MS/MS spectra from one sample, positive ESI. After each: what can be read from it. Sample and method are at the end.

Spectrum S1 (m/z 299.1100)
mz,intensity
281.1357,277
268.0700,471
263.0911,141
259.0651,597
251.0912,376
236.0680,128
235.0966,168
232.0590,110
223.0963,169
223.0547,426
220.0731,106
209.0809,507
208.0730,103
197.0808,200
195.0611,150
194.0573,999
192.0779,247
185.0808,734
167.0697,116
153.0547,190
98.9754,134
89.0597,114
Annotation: The ion is C14H19O7+. Estimated probability 0.98. tR 102 s.
Assigned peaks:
  89.0597 = C4H9O2+
  153.0547 = C8H9O3+
  167.0697 = C9H11O3+
  185.0808 = C9H13O4+
  192.0779 = C11H12O3+•
  194.0573 = C10H10O4+•
  197.0808 = C10H13O4+
  208.0730 = C11H12O4+•
  209.0809 = C11H13O4+ (C3H6O3 lost)
  220.0731 = C12H12O4+•
  223.0963 = C12H15O4+ (C2H4O3 lost)
  232.0590 = C9H12O7+•
  235.0966 = C13H15O4+ (CH2O2 + H2O lost)
  236.0680 = C12H12O5+•
  251.0912 = C13H15O5+ (CH4O2 lost)
  263.0911 = C14H15O5+ (2 H2O lost)

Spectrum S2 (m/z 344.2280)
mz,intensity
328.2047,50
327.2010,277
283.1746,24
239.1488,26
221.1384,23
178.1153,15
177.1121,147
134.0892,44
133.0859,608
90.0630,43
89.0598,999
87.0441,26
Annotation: C14H30O8, seen as [M+NH4]+; assigned to heptaethylene glycol, OCCOCCOCCOCCOCCOCCOCCO. Likely class: Organooxygen compounds. Estimated probability 0.96. tR 102 s.
Ranked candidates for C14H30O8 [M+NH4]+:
  heptaethylene glycol, OCCOCCOCCOCCOCCOCCOCCO (0.96)
  not listed (0.04)
Assigned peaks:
  89.0598 = C4H9O2+ (piece *CCOCCO)
  133.0859 = C6H13O3+ (piece *CCOCCOCCO)
  177.1121 = C8H17O4+ (piece *CCOCCOCCOCCO)
  327.2010 = C14H31O8+ (NH3 lost)

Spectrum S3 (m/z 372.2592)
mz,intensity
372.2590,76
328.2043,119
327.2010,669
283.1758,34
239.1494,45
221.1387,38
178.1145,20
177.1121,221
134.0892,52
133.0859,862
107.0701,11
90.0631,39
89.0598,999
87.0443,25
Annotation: Ion C16H38NO8+, likely [M+NH4]+ of C16H34O8; structure open. Estimated probability 0.95. tR 103 s.
Ranked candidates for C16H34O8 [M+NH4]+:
  CCOCCOCCOCCOCCOCCOCCOCCO (0.20)
  not listed (0.80)
Assigned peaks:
  89.0598 = C4H9O2+
  133.0859 = C6H13O3+
  177.1121 = C8H17O4+
  239.1494 = C10H23O6+
  327.2010 = C14H31O8+ (C2H7N lost)
  372.2590 = precursor

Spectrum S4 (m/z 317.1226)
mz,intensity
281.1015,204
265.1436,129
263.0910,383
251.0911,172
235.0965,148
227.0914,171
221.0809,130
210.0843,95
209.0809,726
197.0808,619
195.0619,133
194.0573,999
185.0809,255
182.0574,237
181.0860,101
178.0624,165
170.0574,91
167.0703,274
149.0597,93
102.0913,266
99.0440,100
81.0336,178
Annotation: Ion C14H21O8+, likely [M+H]+ of C14H20O8; structure open. Estimated probability 0.95. tR 103 s.
Assigned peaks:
  81.0336 = C5H5O+
  99.0440 = C5H7O2+
  149.0597 = C9H9O2+
  167.0703 = C9H11O3+
  178.0624 = C10H10O3+•
  181.0860 = C10H13O3+
  182.0574 = C9H10O4+•
  185.0809 = C9H13O4+
  194.0573 = C10H10O4+•
  197.0808 = C10H13O4+
  209.0809 = C11H13O4+
  221.0809 = C12H13O4+ (C2H8O4 lost)
  227.0914 = C11H15O5+ (C3H6O3 lost)
  235.0965 = C13H15O4+ (CH6O4 lost)
  251.0911 = C13H15O5+ (CH6O3 lost)
  263.0910 = C14H15O5+ (3 H2O lost)
  281.1015 = C14H17O6+ (2 H2O lost)

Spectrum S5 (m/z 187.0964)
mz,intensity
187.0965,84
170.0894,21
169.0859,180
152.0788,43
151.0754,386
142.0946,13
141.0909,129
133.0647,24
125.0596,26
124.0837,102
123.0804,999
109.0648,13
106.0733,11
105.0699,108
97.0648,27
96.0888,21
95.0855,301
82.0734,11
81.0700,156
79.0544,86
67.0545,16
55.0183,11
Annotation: The ion is C9H15O4+. Estimated probability 1.00. tR 104 s.
Assigned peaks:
  79.0544 = C6H7+
  81.0700 = C6H9+
  95.0855 = C7H11+ (C2H4O4 lost)
  105.0699 = C8H9+ (CH6O4 lost)
  123.0804 = C8H11O+ (CH2O2 + H2O lost)
  141.0909 = C8H13O2+ (CH2O2 lost)
  151.0754 = C9H11O2+ (2 H2O lost)
  169.0859 = C9H13O3+ (H2O lost)
  187.0965 = precursor

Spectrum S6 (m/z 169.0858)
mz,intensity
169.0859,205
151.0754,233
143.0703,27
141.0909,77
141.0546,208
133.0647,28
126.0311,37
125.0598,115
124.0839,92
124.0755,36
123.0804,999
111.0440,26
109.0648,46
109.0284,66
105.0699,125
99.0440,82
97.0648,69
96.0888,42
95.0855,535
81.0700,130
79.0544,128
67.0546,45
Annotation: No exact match. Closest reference: Terrein, CCCC1CC(=O)C(=O)C1=O ([M+H]+ 155.0703), shifted by +14.0157 (+CH2). Formula C9H12O3, [M+H]+. The formula is firmer than the structure. May be an in-source fragment of S5. tR 104 s.
Assigned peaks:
  67.0546 = C5H7+
  79.0544 = C6H7+ (C3H6O3 lost)
  81.0700 = C6H9+ (C3H4O3 lost)
  95.0855 = C7H11+ (C2H2O3 lost)
  97.0648 = C6H9O+ (C3H4O2 lost)
  99.0440 = C5H7O2+ (C4H6O lost)
  105.0699 = C8H9+ (CH2O2 + H2O lost)
  109.0284 = C6H5O2+ (C3H8O lost)
  109.0648 = C7H9O+ (C2H4O2 lost)
  111.0440 = C6H7O2+ (C3H6O lost)
  123.0804 = C8H11O+ (CH2O2 lost)
  125.0598 = C7H9O2+ (C2H4O lost)
  133.0647 = C9H9O+ (2 H2O lost)
  141.0909 = C8H13O2+ (CO lost)
  151.0754 = C9H11O2+ (H2O lost)
  169.0859 = precursor

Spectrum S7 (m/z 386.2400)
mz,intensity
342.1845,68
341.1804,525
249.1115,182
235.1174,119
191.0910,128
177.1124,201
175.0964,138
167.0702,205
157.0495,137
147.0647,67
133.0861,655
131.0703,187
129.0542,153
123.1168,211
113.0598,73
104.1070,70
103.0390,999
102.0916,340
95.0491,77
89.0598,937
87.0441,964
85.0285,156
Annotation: The ion is C16H36NO9+. Estimated probability 0.99. tR 104 s.
Assigned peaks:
  85.0285 = C4H5O2+
  87.0441 = C4H7O2+
  89.0598 = C4H9O2+
  95.0491 = C6H7O+
  103.0390 = C4H7O3+
  113.0598 = C6H9O2+
  123.1168 = C9H15+
  129.0542 = C6H9O3+
  131.0703 = C6H11O3+
  133.0861 = C6H13O3+
  147.0647 = C6H11O4+
  157.0495 = C7H9O4+
  167.0702 = C9H11O3+
  175.0964 = C8H15O4+
  177.1124 = C8H17O4+
  191.0910 = C8H15O5+
  341.1804 = C14H29O9+ (C2H7N lost)

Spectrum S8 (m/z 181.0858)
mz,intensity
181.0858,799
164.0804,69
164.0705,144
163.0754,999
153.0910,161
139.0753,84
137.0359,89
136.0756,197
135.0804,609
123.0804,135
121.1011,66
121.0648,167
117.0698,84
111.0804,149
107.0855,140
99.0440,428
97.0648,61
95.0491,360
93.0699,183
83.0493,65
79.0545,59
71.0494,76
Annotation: The ion is C10H13O3+. Estimated probability 1.00. tR 105 s.
Assigned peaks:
  71.0494 = C4H7O+
  79.0545 = C6H7+
  83.0493 = C5H7O+ (C5H6O2 lost)
  93.0699 = C7H9+ (C3H4O3 lost)
  95.0491 = C6H7O+ (C4H6O2 lost)
  97.0648 = C6H9O+ (C4H4O2 lost)
  99.0440 = C5H7O2+ (C5H6O lost)
  107.0855 = C8H11+ (C2H2O3 lost)
  111.0804 = C7H11O+ (C3H2O2 lost)
  117.0698 = C9H9+ (CH2O2 + H2O lost)
  121.0648 = C8H9O+ (C2H4O2 lost)
  123.0804 = C8H11O+ (C2H2O2 lost)
  135.0804 = C9H11O+ (CH2O2 lost)
  139.0753 = C8H11O2+ (C2H2O lost)
  153.0910 = C9H13O2+ (CO lost)
  163.0754 = C10H11O2+ (H2O lost)
  181.0858 = precursor

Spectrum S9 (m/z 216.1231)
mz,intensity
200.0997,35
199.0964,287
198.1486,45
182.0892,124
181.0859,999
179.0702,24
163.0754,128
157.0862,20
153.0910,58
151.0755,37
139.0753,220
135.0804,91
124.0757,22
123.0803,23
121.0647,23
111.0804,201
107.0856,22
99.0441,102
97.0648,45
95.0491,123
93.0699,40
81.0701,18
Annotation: Ion C10H18NO4+, likely [M+NH4]+ of C10H14O4; structure open. Estimated probability 0.98. tR 105 s.
Ranked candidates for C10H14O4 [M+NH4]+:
  1-(2-methyl-5-oxooxolan-2-yl)pentane-1,4-dione, CC(=O)CCC(=O)C1(C)CCC(=O)O1 (0.15)
  5-methyl-5-[(5-oxooxolan-2-yl)methyl]oxolan-2-one, CC1(CC2CCC(=O)O2)CCC(=O)O1 (0.03)
  not listed (0.82)
Assigned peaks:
  93.0699 = C7H9+
  95.0491 = C6H7O+
  97.0648 = C6H9O+
  99.0441 = C5H7O2+
  111.0804 = C7H11O+
  135.0804 = C9H11O+ (CH7NO3 lost)
  139.0753 = C8H11O2+ (C2H7NO2 lost)
  153.0910 = C9H13O2+ (CH5NO2 lost)
  163.0754 = C10H11O2+ (2 H2O + NH3 lost)
  181.0859 = C10H13O3+ (H2O + NH3 lost)
  199.0964 = C10H15O4+ (NH3 lost)

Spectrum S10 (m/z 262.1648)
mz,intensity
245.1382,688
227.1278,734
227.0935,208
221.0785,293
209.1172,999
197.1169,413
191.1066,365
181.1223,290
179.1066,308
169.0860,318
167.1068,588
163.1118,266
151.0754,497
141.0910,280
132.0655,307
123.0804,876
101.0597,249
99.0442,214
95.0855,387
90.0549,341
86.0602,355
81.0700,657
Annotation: The ion is C12H24NO5+. Estimated probability 1.00. tR 105 s.
Assigned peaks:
  81.0700 = C6H9+
  95.0855 = C7H11+
  99.0442 = C5H7O2+
  101.0597 = C5H9O2+
  123.0804 = C8H11O+
  141.0910 = C8H13O2+
  151.0754 = C9H11O2+
  163.1118 = C11H15O+ (CH9NO4 lost)
  167.1068 = C10H15O2+ (C2H9NO3 lost)
  169.0860 = C9H13O3+ (C3H11NO2 lost)
  179.1066 = C11H15O2+ (CH9NO3 lost)
  181.1223 = C11H17O2+ (CH7NO3 lost)
  191.1066 = C12H15O2+ (H9NO3 lost)
  197.1169 = C11H17O3+ (CH7NO2 lost)
  209.1172 = C12H17O3+ (2 H2O + NH3 lost)
  227.1278 = C12H19O4+ (H2O + NH3 lost)
  245.1382 = C12H21O5+ (NH3 lost)

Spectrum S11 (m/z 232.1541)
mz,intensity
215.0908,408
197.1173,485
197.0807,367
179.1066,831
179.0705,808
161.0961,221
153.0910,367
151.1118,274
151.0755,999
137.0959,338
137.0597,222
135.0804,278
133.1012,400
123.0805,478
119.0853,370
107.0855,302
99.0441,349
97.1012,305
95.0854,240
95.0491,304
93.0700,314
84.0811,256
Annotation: The ion is C11H22NO4+. Estimated probability 0.94. tR 105 s.
Assigned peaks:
  93.0700 = C7H9+
  95.0491 = C6H7O+
  95.0854 = C7H11+
  97.1012 = C7H13+
  99.0441 = C5H7O2+
  107.0855 = C8H11+
  119.0853 = C9H11+
  123.0805 = C8H11O+
  133.1012 = C10H13+ (CH9NO4 lost)
  135.0804 = C9H11O+ (C2H11NO3 lost)
  137.0597 = C8H9O2+ (C3H13NO2 lost)
  137.0959 = C9H13O+ (C2H9NO3 lost)
  151.0755 = C9H11O2+ (C2H11NO2 lost)
  151.1118 = C10H15O+ (CH7NO3 lost)
  153.0910 = C9H13O2+ (C2H9NO2 lost)
  161.0961 = C11H13O+ (H9NO3 lost)
  179.1066 = C11H15O2+ (2 H2O + NH3 lost)
  197.1173 = C11H17O3+ (H2O + NH3 lost)

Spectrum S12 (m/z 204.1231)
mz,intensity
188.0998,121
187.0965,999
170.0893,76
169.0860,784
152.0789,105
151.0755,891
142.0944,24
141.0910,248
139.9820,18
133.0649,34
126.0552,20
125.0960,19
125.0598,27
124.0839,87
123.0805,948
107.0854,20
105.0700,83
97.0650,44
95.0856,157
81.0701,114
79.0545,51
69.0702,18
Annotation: The ion is C9H18NO4+. Estimated probability 1.00. tR 105 s.
Assigned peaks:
  79.0545 = C6H7+
  81.0701 = C6H9+
  95.0856 = C7H11+
  97.0650 = C6H9O+
  105.0700 = C8H9+ (CH9NO4 lost)
  123.0805 = C8H11O+ (CH7NO3 lost)
  141.0910 = C8H13O2+ (CH5NO2 lost)
  151.0755 = C9H11O2+ (2 H2O + NH3 lost)
  169.0860 = C9H13O3+ (H2O + NH3 lost)
  187.0965 = C9H15O4+ (NH3 lost)

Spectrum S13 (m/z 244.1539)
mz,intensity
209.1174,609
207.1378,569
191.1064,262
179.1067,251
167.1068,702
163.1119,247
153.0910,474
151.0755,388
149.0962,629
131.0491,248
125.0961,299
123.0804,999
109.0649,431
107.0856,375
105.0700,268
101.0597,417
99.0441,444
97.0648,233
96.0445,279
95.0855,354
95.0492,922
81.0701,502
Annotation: The ion is C12H22NO4+. Estimated probability 0.99. tR 105 s.
Assigned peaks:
  81.0701 = C6H9+
  95.0492 = C6H7O+
  95.0855 = C7H11+
  97.0648 = C6H9O+
  99.0441 = C5H7O2+
  101.0597 = C5H9O2+
  105.0700 = C8H9+
  107.0856 = C8H11+
  109.0649 = C7H9O+
  123.0804 = C8H11O+
  125.0961 = C8H13O+
  131.0491 = C9H7O+
  149.0962 = C10H13O+ (C2H9NO3 lost)
  151.0755 = C9H11O2+ (C3H11NO2 lost)
  153.0910 = C9H13O2+ (C3H9NO2 lost)
  163.1119 = C11H15O+ (CH7NO3 lost)
  167.1068 = C10H15O2+ (C2H7NO2 lost)
  179.1067 = C11H15O2+ (CH7NO2 lost)
  191.1064 = C12H15O2+ (2 H2O + NH3 lost)
  209.1174 = C12H17O3+ (H2O + NH3 lost)

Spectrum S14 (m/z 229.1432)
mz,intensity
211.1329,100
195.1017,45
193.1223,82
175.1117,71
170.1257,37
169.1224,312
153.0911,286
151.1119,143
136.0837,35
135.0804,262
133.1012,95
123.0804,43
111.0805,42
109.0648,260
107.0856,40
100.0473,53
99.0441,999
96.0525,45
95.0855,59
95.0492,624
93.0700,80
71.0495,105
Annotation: Ion C12H21O4+, likely [M+H]+ of C12H20O4; structure open. Estimated probability 0.96. tR 105 s.
Assigned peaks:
  71.0495 = C4H7O+
  93.0700 = C7H9+
  95.0492 = C6H7O+
  95.0855 = C7H11+
  99.0441 = C5H7O2+
  107.0856 = C8H11+
  109.0648 = C7H9O+
  111.0805 = C7H11O+
  123.0804 = C8H11O+
  133.1012 = C10H13+ (C2H8O4 lost)
  135.0804 = C9H11O+ (C3H10O3 lost)
  151.1119 = C10H15O+ (C2H6O3 lost)
  153.0911 = C9H13O2+ (C3H8O2 lost)
  169.1224 = C10H17O2+ (C2H4O2 lost)
  175.1117 = C12H15O+ (3 H2O lost)
  193.1223 = C12H17O2+ (2 H2O lost)
  195.1017 = C11H15O3+ (CH6O lost)
  211.1329 = C12H19O3+ (H2O lost)

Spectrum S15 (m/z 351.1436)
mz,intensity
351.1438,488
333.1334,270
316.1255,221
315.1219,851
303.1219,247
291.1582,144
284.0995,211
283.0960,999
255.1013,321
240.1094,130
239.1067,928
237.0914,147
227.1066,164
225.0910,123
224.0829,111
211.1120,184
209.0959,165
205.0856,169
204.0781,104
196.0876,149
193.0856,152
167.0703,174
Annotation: C18H23O7+ fits the precursor and fragments; [M+H]+ of C18H22O7. Structure not assigned. tR 106 s.
Assigned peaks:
  167.0703 = C9H11O3+
  193.0856 = C11H13O3+
  196.0876 = C14H12O+•
  204.0781 = C12H12O3+•
  205.0856 = C12H13O3+
  209.0959 = C15H13O+
  211.1120 = C15H15O+
  224.0829 = C15H12O2+•
  225.0910 = C15H13O2+
  227.1066 = C15H15O2+
  237.0914 = C16H13O2+
  239.1067 = C16H15O2+
  255.1013 = C16H15O3+ (C2H8O4 lost)
  283.0960 = C17H15O4+ (CH8O3 lost)
  303.1219 = C17H19O5+ (CH4O2 lost)
  315.1219 = C18H19O5+ (2 H2O lost)
  333.1334 = C18H21O6+ (H2O lost)
  351.1438 = precursor

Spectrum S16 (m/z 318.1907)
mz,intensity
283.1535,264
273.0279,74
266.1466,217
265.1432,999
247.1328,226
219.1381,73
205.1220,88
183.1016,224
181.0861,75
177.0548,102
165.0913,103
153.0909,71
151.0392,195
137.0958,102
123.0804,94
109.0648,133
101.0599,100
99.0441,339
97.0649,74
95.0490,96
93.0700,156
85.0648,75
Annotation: Ion C15H28NO6+, likely [M+NH4]+ of C15H24O6; structure open. Estimated probability 0.95. tR 107 s.
Assigned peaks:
  85.0648 = C5H9O+
  93.0700 = C7H9+
  95.0490 = C6H7O+
  97.0649 = C6H9O+
  99.0441 = C5H7O2+
  101.0599 = C5H9O2+
  109.0648 = C7H9O+
  123.0804 = C8H11O+
  137.0958 = C9H13O+
  151.0392 = C8H7O3+
  153.0909 = C9H13O2+
  165.0913 = C10H13O2+
  183.1016 = C10H15O3+
  205.1220 = C13H17O2+
  219.1381 = C14H19O2+ (CH9NO4 lost)
  247.1328 = C15H19O3+ (H9NO3 lost)
  265.1432 = C15H21O4+ (2 H2O + NH3 lost)
  283.1535 = C15H23O5+ (H2O + NH3 lost)

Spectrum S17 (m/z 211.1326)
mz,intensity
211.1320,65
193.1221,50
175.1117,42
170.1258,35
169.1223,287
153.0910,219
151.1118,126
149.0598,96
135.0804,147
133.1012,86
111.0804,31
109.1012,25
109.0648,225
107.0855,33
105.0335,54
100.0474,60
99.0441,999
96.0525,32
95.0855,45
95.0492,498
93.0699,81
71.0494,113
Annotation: The ion is C12H19O3+. Estimated probability 1.00. tR 107 s.
Assigned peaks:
  71.0494 = C4H7O+
  93.0699 = C7H9+
  95.0492 = C6H7O+
  95.0855 = C7H11+
  99.0441 = C5H7O2+
  105.0335 = C7H5O+
  109.0648 = C7H9O+
  133.1012 = C10H13+ (C2H6O3 lost)
  135.0804 = C9H11O+ (C3H8O2 lost)
  149.0598 = C9H9O2+ (C3H10O lost)
  151.1118 = C10H15O+ (C2H4O2 lost)
  153.0910 = C9H13O2+ (C3H6O lost)
  169.1223 = C10H17O2+ (C2H2O lost)
  175.1117 = C12H15O+ (2 H2O lost)
  193.1221 = C12H17O2+ (H2O lost)
  211.1320 = precursor

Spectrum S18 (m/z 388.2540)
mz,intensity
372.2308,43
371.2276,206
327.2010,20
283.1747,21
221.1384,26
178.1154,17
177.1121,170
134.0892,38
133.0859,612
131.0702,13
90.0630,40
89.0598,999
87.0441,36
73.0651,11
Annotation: C16H34O9, seen as [M+NH4]+; assigned to Octaethylene glycol, OCCOCCOCCOCCOCCOCCOCCOCCO. Likely class: Organooxygen compounds. Estimated probability 0.90. tR 108 s.
Ranked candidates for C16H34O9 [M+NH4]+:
  Octaethylene glycol, OCCOCCOCCOCCOCCOCCOCCOCCO (0.90)
  not listed (0.10)
Assigned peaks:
  89.0598 = C4H9O2+ (piece *CCOCCO)
  133.0859 = C6H13O3+ (piece *CCOCCOCCO)
  177.1121 = C8H17O4+ (piece *CCOCCOCCOCCO)
  371.2276 = C16H35O9+ (NH3 lost)

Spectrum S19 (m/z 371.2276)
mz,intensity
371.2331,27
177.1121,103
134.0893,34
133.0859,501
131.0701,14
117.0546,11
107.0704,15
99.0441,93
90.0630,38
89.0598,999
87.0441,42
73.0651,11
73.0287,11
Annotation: C16H34O9, seen as [M+H]+; assigned to Octaethylene glycol, OCCOCCOCCOCCOCCOCCOCCOCCO. Likely class: Organooxygen compounds. Estimated probability 0.92. tR 109 s.
Ranked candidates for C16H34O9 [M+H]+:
  Octaethylene glycol, OCCOCCOCCOCCOCCOCCOCCOCCO (0.92)
  not listed (0.08)
Assigned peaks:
  87.0441 = C4H7O2+
  89.0598 = C4H9O2+ (piece *CCOCCO)
  99.0441 = C5H7O2+
  133.0859 = C6H13O3+ (piece *CCOCCOCCO)
  177.1121 = C8H17O4+ (piece *CCOCCOCCOCCO)

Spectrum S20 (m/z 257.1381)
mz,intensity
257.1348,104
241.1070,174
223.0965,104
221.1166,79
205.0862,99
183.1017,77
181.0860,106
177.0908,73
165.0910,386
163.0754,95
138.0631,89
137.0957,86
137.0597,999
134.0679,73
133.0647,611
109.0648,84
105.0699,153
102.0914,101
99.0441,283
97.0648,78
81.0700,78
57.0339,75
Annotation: Ion C13H21O5+, likely [M+H]+ of C13H20O5; structure open. Estimated probability 0.96. tR 109 s.
Ranked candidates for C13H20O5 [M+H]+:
  2-[4-(3-Hydroxypropyl)-2-methoxyphenoxy]-1,3-propanediol, COc1cc(CCCO)ccc1OC(CO)CO (0.18)
  not listed (0.82)
Assigned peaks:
  57.0339 = C3H5O+
  81.0700 = C6H9+
  97.0648 = C6H9O+
  99.0441 = C5H7O2+
  105.0699 = C8H9+
  109.0648 = C7H9O+
  133.0647 = C9H9O+
  137.0597 = C8H9O2+
  137.0957 = C9H13O+
  163.0754 = C10H11O2+ (C3H10O3 lost)
  165.0910 = C10H13O2+ (C3H8O3 lost)
  177.0908 = C11H13O2+ (C2H8O3 lost)
  181.0860 = C10H13O3+ (C3H8O2 lost)
  183.1017 = C10H15O3+ (C3H6O2 lost)
  205.0862 = C12H13O3+ (CH8O2 lost)
  221.1166 = C13H17O3+ (2 H2O lost)
  223.0965 = C12H15O4+ (CH6O lost)
  241.1070 = C12H17O5+ (CH4 lost)

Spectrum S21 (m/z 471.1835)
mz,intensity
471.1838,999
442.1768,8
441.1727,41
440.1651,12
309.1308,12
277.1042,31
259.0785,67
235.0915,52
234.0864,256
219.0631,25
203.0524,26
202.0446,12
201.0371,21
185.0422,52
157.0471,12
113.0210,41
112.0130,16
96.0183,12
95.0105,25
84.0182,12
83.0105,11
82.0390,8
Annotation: Ion C20H32NaO11+, likely [M+Na]+ of C20H32O11; structure open. Likely class: Benzene and substituted derivatives. Estimated probability 1.00. tR 110 s.
Ranked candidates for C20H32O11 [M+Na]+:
  COc1cc(CCCO)cc(OC)c1OC(CO)COC1OC(CO)C(O)C(O)C1O (in silico) (0.19)
  COc1cc(OC(CO)COC2OC(CO)C(O)C(O)C2O)c(OC)cc1CCCO (0.13)
  not listed (0.68)
Assigned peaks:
  83.0105 = C2H4NaO2+
  95.0105 = C3H4NaO2+
  113.0210 = C3H6NaO3+
  157.0471 = C5H10NaO4+
  185.0422 = C6H10NaO5+
  201.0371 = C6H10NaO6+
  203.0524 = C6H12NaO6+
  219.0631 = C10H12NaO4+
  234.0864 = C11H15NaO4+•
  259.0785 = C9H16NaO7+
  277.1042 = C13H18NaO5+
  309.1308 = C14H22NaO6+
  441.1727 = C19H30NaO10+ (CH2O lost)
  471.1838 = precursor

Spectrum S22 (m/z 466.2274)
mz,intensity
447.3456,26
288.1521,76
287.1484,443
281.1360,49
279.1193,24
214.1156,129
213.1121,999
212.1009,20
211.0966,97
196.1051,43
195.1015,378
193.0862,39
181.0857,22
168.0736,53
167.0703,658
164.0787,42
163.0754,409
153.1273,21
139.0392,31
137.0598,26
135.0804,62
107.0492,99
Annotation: Ion C20H36NO11+, likely [M+NH4]+ of C20H32O11; structure open. Estimated probability 1.00. tR 110 s.
Ranked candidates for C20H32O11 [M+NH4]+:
  COc1cc(CCCO)cc(OC)c1OC(CO)COC1OC(CO)C(O)C(O)C1O (in silico) (0.14)
  COc1cc(OC(CO)COC2OC(CO)C(O)C(O)C2O)c(OC)cc1CCCO (0.06)
  not listed (0.80)
Assigned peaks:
  107.0492 = C7H7O+
  135.0804 = C9H11O+
  163.0754 = C10H11O2+
  167.0703 = C9H11O3+
  195.1015 = C11H15O3+
  211.0966 = C11H15O4+
  213.1121 = C11H17O4+
  287.1484 = C14H23O6+

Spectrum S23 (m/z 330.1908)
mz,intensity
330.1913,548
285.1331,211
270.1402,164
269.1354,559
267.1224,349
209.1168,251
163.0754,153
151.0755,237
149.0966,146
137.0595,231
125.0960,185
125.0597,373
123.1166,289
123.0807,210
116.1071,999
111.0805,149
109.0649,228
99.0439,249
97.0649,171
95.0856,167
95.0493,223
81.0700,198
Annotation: The ion is C16H28NO6+. Estimated probability 0.98. tR 112 s.
Assigned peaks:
  81.0700 = C6H9+
  95.0493 = C6H7O+
  95.0856 = C7H11+
  97.0649 = C6H9O+
  99.0439 = C5H7O2+
  109.0649 = C7H9O+
  111.0805 = C7H11O+
  123.0807 = C8H11O+
  123.1166 = C9H15+
  125.0597 = C7H9O2+
  125.0960 = C8H13O+
  137.0595 = C8H9O2+
  149.0966 = C10H13O+
  151.0755 = C9H11O2+
  163.0754 = C10H11O2+
  209.1168 = C12H17O3+
  267.1224 = C14H19O5+ (C2H9NO lost)
  285.1331 = C14H21O6+ (C2H7N lost)
  330.1913 = precursor

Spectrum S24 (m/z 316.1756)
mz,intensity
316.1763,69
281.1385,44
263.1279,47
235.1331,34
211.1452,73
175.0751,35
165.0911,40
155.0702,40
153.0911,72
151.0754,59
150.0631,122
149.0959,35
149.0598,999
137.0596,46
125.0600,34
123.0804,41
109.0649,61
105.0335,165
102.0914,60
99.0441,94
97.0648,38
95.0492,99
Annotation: Ion C15H26NO6+, likely [M+NH4]+ of C15H22O6; structure open. Estimated probability 0.98. tR 112 s.
Ranked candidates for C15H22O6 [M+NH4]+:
  2-[2-[2-(2-hydroxyethoxy)ethoxy]ethoxy]ethyl benzoate, O=C(OCCOCCOCCOCCO)c1ccccc1 (0.49)
  not listed (0.51)
Assigned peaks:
  95.0492 = C6H7O+
  99.0441 = C5H7O2+
  105.0335 = C7H5O+
  109.0649 = C7H9O+
  123.0804 = C8H11O+
  137.0596 = C8H9O2+
  149.0598 = C9H9O2+
  151.0754 = C9H11O2+
  153.0911 = C9H13O2+
  155.0702 = C8H11O3+
  165.0911 = C10H13O2+
  263.1279 = C15H19O4+ (2 H2O + NH3 lost)
  281.1385 = C15H21O5+ (H2O + NH3 lost)
  316.1763 = precursor

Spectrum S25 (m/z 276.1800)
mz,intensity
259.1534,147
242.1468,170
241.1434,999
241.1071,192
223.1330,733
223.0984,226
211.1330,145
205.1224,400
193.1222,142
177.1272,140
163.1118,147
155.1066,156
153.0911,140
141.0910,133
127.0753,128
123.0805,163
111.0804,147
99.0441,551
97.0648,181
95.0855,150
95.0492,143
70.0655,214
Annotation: The ion is C13H26NO5+. Estimated probability 1.00. tR 113 s.
Assigned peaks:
  95.0492 = C6H7O+
  95.0855 = C7H11+
  97.0648 = C6H9O+
  99.0441 = C5H7O2+
  111.0804 = C7H11O+
  123.0805 = C8H11O+
  127.0753 = C7H11O2+
  141.0910 = C8H13O2+
  155.1066 = C9H15O2+
  163.1118 = C11H15O+
  177.1272 = C12H17O+ (CH9NO4 lost)
  193.1222 = C12H17O2+ (CH9NO3 lost)
  205.1224 = C13H17O2+ (H9NO3 lost)
  211.1330 = C12H19O3+ (CH7NO2 lost)
  223.1330 = C13H19O3+ (2 H2O + NH3 lost)
  241.1434 = C13H21O4+ (H2O + NH3 lost)
  259.1534 = C13H23O5+ (NH3 lost)

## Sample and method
Sample origin: Homo sapiens
Instrument: Q Exactive
Time: day 5
Material: oral cavity swab
Method: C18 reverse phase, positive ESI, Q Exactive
Extract: ethanol-water (9:1)
